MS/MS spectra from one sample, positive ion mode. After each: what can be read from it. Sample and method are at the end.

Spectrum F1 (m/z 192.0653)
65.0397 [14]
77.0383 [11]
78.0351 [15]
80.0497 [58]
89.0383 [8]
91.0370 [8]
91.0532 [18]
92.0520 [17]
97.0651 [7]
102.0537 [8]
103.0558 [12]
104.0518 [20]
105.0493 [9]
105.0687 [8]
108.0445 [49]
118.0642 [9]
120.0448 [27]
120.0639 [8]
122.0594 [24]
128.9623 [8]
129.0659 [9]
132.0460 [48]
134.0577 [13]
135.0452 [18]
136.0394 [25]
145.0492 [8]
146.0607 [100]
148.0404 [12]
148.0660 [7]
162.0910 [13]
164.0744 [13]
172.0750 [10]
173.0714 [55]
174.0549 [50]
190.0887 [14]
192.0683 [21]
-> Peaks explained: 174.0549 C10H8NO2+, 146.0607 C9H8NO+, 80.0497 C5H6N+. Ion formula C10H10NO3+; adduct and structure open. (p = 0.99). RT 236 s.
Possible structures for C10H9NO3 [M+H]+ (probability): (2-oxo-2,3-dihydro-1H-indol-3-yl)acetic acid, O=C(O)CC1C(O)=Nc2ccccc21 0.07; 3-methyl-1H-4,1-benzoxazepine-2,5-dione, CC1OC(=O)c2ccccc2NC1=O 0.06; none of these 0.87

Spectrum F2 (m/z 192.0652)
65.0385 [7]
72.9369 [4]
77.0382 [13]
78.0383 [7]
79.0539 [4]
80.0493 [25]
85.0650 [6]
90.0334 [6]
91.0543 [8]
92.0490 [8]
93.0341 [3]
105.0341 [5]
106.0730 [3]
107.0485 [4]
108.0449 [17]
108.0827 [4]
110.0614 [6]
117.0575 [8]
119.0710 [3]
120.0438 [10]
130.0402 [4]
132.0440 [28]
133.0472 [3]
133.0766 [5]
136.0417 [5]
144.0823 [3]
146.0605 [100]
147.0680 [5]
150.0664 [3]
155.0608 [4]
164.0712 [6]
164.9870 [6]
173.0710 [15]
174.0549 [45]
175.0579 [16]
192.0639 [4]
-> Fragment formulas: 174.0549 C10H8NO2+, 146.0605 C9H8NO+, 132.0440 C8H6NO+, 108.0449 C6H6NO+, 80.0493 C5H6N+, 77.0382 C6H5+. Ion formula C10H10NO3+; adduct and structure open. (p = 1.00). RT 237 s.

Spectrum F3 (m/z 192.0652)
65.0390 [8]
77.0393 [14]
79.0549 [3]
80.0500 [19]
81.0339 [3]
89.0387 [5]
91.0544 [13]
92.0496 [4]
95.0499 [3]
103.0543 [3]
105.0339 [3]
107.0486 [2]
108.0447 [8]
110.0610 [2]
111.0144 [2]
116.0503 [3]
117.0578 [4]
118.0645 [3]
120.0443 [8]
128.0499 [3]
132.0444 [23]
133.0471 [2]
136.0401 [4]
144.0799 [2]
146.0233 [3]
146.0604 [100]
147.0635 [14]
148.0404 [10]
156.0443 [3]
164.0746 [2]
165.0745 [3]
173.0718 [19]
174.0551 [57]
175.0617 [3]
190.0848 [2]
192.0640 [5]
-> Fragment formulas: 174.0551 C10H8NO2+, 146.0604 C9H8NO+. Ion formula C10H10NO3+; adduct and structure open. (p = 1.00). RT 238 s.

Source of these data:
Organism: Penicillium chrysogenum
Acquired on: impact II
Preparation in this study: Fungal extracts analyzed on a Bruker Impact II QTOF mass spectrometer.
Sample: material: fungal extract
Study: Set of Amazonian fungal strains part 3
